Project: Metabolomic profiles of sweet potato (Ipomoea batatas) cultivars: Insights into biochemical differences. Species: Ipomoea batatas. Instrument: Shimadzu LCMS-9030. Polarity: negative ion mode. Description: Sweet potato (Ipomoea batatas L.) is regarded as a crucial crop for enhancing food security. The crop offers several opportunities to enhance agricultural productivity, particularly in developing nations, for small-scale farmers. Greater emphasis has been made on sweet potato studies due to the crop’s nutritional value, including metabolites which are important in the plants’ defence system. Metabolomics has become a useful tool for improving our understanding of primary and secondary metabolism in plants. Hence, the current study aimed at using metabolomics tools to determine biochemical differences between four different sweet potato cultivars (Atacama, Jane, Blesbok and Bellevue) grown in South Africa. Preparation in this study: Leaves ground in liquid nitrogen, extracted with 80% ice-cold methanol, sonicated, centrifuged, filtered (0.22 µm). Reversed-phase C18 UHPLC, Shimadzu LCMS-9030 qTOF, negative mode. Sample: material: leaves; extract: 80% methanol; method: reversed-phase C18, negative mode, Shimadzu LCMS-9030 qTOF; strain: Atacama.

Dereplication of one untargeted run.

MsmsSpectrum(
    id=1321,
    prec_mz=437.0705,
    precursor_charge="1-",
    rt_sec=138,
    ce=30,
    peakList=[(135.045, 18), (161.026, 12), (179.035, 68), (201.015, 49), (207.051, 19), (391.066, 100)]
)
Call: The ion is C17H18NaO12-. This ion alone may not settle the call.
Peak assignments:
  m/z 135.045 C8H7O2-
  m/z 179.035 C9H7O4-
  m/z 207.051 C7H11O7-
  m/z 391.066 C16H16NaO10- (CH2O2 lost)

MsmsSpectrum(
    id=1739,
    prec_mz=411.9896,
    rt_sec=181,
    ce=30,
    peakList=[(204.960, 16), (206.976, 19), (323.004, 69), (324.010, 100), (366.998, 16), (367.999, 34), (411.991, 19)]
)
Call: No annotation.

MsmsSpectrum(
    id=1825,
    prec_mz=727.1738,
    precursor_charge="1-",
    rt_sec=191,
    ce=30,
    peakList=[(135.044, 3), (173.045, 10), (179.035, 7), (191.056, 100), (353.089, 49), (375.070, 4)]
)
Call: Best formula C31H36O20 as [M-H]-; not identified further.
Peak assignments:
  m/z 173.045 C7H9O5-
  m/z 179.035 C9H7O4-
  m/z 191.056 C7H11O6-
  m/z 353.089 C16H17O9-

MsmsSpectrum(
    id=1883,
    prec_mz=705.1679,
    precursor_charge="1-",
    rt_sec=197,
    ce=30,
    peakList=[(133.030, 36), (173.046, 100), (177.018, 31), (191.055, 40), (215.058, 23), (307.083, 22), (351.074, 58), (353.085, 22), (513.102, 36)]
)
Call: Formula only (level 4): ion C30H35F2O15S-; adduct uncertain.
Peak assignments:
  m/z 133.030 C5H6FO3-
  m/z 177.018 C10H6FS-
  m/z 215.058 C6H15O6S-
  m/z 513.102 C23H23F2O9S- (C7H12O6 lost)

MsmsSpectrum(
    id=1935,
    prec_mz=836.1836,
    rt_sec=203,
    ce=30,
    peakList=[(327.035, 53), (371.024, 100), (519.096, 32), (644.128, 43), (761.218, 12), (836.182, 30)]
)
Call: Unknown.

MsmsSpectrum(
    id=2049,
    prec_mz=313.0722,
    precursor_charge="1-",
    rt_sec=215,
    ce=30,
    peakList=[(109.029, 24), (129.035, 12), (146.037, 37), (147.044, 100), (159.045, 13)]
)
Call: The ion is C17H13O6-.
Peak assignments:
  m/z 109.029 C6H5O2-
  m/z 129.035 C9H5O- (C8H8O5 lost)
  m/z 146.037 C9H6O2-•
  m/z 147.044 C9H7O2- (C8H6O4 lost)
  m/z 159.045 C10H7O2- (C7H6O4 lost)

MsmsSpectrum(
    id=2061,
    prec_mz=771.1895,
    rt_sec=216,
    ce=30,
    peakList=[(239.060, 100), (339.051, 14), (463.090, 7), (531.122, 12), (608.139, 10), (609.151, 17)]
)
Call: Not annotated.

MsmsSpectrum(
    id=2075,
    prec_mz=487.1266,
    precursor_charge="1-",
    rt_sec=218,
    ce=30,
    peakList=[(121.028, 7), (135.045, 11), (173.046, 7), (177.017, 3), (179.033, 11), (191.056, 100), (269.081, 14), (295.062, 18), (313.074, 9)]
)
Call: The ion is C24H23O11-. May be an in-source fragment.
Peak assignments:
  m/z 135.045 C8H7O2-
  m/z 173.046 C7H9O5-
  m/z 191.056 C7H11O6-
  m/z 269.081 C16H13O4-
  m/z 295.062 C17H11O5- (C7H12O6 lost)
